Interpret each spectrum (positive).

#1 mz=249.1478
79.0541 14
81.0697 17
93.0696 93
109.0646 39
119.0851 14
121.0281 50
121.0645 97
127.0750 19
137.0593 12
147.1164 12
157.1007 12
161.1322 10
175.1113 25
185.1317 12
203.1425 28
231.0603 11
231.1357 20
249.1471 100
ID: Composition C15H21O3+; not identified further. It comes off at 222 s.
Peaks:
- 249.1471 C15H21O3+ (precursor)
- 203.1425 C14H19O+ (CH2O2 lost)
- 185.1317 C14H17+ (CH2O2 + H2O lost)
- 175.1113 C12H15O+ (C3H6O2 lost)
- 161.1322 C12H17+ (C3H4O3 lost)
- 157.1007 C12H13+ (C3H8O3 lost)
- 147.1164 C11H15+
- 137.0593 C8H9O2+
- 127.0750 C7H11O2+
- 121.0645 C8H9O+
- 121.0281 C7H5O2+
- 119.0851 C9H11+
- 109.0646 C7H9O+
- 93.0696 C7H9+
- 81.0697 C6H9+
- 79.0541 C6H7+

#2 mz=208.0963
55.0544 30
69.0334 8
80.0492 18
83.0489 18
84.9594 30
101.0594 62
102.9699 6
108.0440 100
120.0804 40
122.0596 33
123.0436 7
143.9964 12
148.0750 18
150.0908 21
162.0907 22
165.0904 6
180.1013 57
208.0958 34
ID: Composition C11H14NO3+; not identified further. It comes off at 223 s.
Peaks:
- 208.0958 C11H14NO3+ (precursor)
- 180.1013 C10H14NO2+ (CO lost)
- 165.0904 C10H13O2+ (HNCO lost)
- 162.0907 C10H12NO+ (CH2O2 lost)
- 150.0908 C9H12NO+ (C2H2O2 lost)
- 148.0750 C9H10NO+ (C2H4O2 lost)
- 123.0436 C7H7O2+ (C4H7NO lost)
- 122.0596 C7H8NO+ (C4H6O2 lost)
- 120.0804 C8H10N+ (C3H4O3 lost)
- 108.0440 C6H6NO+
- 101.0594 C5H9O2+
- 83.0489 C5H7O+
- 80.0492 C5H6N+
- 69.0334 C4H5O+
- 55.0544 C4H7+

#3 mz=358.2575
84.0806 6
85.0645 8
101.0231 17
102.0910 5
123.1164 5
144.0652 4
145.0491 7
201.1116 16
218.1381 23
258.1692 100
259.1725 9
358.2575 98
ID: C19H36NO5+; most likely C19H35NO5 as [M+H]+. No structure assigned. It comes off at 223 s.
Chance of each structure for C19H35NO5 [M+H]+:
- CCCCOC(=O)CCC(=O)OCCN1C(C)(C)CC(O)CC1(C)C (in silico) 20%
- CC(C)COC(=O)CCC(=O)OCCN1C(C)(C)CC(O)CC1(C)C (in silico) 3%
- not listed 77%
Peaks:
- 358.2575 C19H36NO5+ (precursor)
- 258.1692 C13H24NO4+
- 218.1381 C10H20NO4+
- 201.1116 C10H17O4+
- 145.0491 C6H9O4+
- 144.0652 C6H10NO3+
- 123.1164 C9H15+
- 102.0910 C5H12NO+
- 101.0231 C4H5O3+
- 85.0645 C5H9O+
- 84.0806 C5H10N+

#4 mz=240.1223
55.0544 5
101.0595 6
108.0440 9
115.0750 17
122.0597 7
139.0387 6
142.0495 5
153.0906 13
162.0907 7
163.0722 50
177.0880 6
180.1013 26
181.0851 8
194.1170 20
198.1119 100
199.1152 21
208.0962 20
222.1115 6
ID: C12H18NO4+; most likely C12H17NO4 as [M+H]+. No structure assigned. It comes off at 224 s.
Peaks:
- 222.1115 C12H16NO3+ (H2O lost)
- 208.0962 C11H14NO3+ (CH4O lost)
- 198.1119 C10H16NO3+ (C2H2O lost)
- 194.1170 C11H16NO2+ (CH2O2 lost)
- 181.0851 C10H13O3+ (C2H5NO lost)
- 180.1013 C10H14NO2+ (C2H4O2 lost)
- 162.0907 C10H12NO+ (C2H6O3 lost)
- 153.0906 C9H13O2+ (C3H5NO2 lost)
- 142.0495 C6H8NO3+ (C6H10O lost)
- 139.0387 C7H7O3+
- 122.0597 C7H8NO+
- 115.0750 C6H11O2+
- 108.0440 C6H6NO+
- 101.0595 C5H9O2+
- 55.0544 C4H7+

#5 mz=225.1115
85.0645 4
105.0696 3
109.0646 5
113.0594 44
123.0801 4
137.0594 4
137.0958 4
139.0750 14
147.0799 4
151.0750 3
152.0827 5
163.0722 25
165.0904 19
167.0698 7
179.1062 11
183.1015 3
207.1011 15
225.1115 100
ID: Composition C12H17O4+; not identified further. It comes off at 225 s.
Peaks:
- 225.1115 C12H17O4+ (precursor)
- 207.1011 C12H15O3+ (H2O lost)
- 183.1015 C10H15O3+ (C2H2O lost)
- 179.1062 C11H15O2+ (CH2O2 lost)
- 167.0698 C9H11O3+ (C3H6O lost)
- 165.0904 C10H13O2+ (C2H4O2 lost)
- 152.0827 C9H12O2+•
- 151.0750 C9H11O2+ (C3H6O2 lost)
- 147.0799 C10H11O+ (C2H6O3 lost)
- 139.0750 C8H11O2+ (C4H6O2 lost)
- 137.0958 C9H13O+ (C3H4O3 lost)
- 137.0594 C8H9O2+ (C4H8O2 lost)
- 123.0801 C8H11O+
- 113.0594 C6H9O2+
- 109.0646 C7H9O+
- 105.0696 C8H9+
- 85.0645 C5H9O+

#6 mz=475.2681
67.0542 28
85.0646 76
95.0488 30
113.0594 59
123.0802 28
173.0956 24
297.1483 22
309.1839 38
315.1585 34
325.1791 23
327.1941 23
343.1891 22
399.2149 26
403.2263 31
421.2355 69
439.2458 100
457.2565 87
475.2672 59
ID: Composition C27H39O7+; not identified further. It comes off at 229 s.
Peaks:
- 475.2672 C27H39O7+ (precursor)
- 457.2565 C27H37O6+ (H2O lost)
- 439.2458 C27H35O5+ (2 H2O lost)
- 421.2355 C27H33O4+ (3 H2O lost)
- 403.2263 C27H31O3+ (H8O4 lost)
- 399.2149 C24H31O5+ (C3H8O2 lost)
- 343.1891 C21H27O4+
- 327.1941 C21H27O3+
- 325.1791 C21H25O3+
- 315.1585 C19H23O4+
- 309.1839 C21H25O2+
- 297.1483 C19H21O3+
- 173.0956 C12H13O+
- 123.0802 C8H11O+
- 113.0594 C6H9O2+
- 95.0488 C6H7O+
- 85.0646 C5H9O+
- 67.0542 C5H7+

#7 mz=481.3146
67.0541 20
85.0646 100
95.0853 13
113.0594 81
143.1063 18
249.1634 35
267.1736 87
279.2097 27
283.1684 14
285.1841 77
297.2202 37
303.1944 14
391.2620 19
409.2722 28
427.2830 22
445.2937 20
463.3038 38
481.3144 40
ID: C27H45O7+; most likely C27H44O7 as [M+H]+. No structure assigned. It comes off at 230 s.
Peaks:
- 481.3144 C27H45O7+ (precursor)
- 463.3038 C27H43O6+ (H2O lost)
- 445.2937 C27H41O5+ (2 H2O lost)
- 427.2830 C27H39O4+ (3 H2O lost)
- 409.2722 C27H37O3+ (H8O4 lost)
- 391.2620 C27H35O2+ (H10O5 lost)
- 303.1944 C19H27O3+
- 249.1634 C19H21+
- 143.1063 C8H15O2+
- 113.0594 C6H9O2+
- 95.0853 C7H11+
- 85.0646 C5H9O+
- 67.0541 C5H7+

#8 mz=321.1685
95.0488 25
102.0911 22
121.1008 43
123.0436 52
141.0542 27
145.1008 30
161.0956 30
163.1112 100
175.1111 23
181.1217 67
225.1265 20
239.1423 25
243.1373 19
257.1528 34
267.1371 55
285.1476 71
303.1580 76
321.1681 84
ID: C18H25O5+; most likely C18H24O5 as [M+H]+. No structure assigned. It comes off at 231 s.
Chance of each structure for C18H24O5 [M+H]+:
- CC12CCC3C(CCC4(O)C(O)C(=O)C=CC34O)C1CCC2=O 4%
- Tricycloalternarene L, CC(CCC(=O)O)C1=CCC2(C)OC3=C(CC12)C(=O)CCC3O 3%
- Tricycloalternarene a, CC(CCC(=O)O)C1=CCC2(C)OC3=C(CC12)C(=O)C(O)CC3 3%
- not listed 90%
Peaks:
- 321.1681 C18H25O5+ (precursor)
- 303.1580 C18H23O4+ (H2O lost)
- 285.1476 C18H21O3+ (2 H2O lost)
- 267.1371 C18H19O2+ (3 H2O lost)
- 257.1528 C17H21O2+ (CH2O2 + H2O lost)
- 243.1373 C16H19O2+ (C2H6O3 lost)
- 239.1423 C17H19O+ (CH6O4 lost)
- 225.1265 C16H17O+ (C2H8O4 lost)
- 181.1217 C11H17O2+
- 175.1111 C12H15O+
- 163.1112 C11H15O+
- 161.0956 C11H13O+
- 145.1008 C11H13+
- 141.0542 C7H9O3+
- 123.0436 C7H7O2+
- 121.1008 C9H13+
- 95.0488 C6H7O+

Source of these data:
Organism or sample type: Alternaria
Mass spectrometer: Q Exactive
Study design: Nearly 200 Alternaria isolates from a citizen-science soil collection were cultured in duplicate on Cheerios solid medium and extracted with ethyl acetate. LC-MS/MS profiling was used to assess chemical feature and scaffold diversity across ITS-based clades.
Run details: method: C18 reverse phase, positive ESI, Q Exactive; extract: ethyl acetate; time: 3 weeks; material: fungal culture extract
Title: Chemical and Genetic Fungal Diversity
Tags: LCMS, ALTERNARIA
Repository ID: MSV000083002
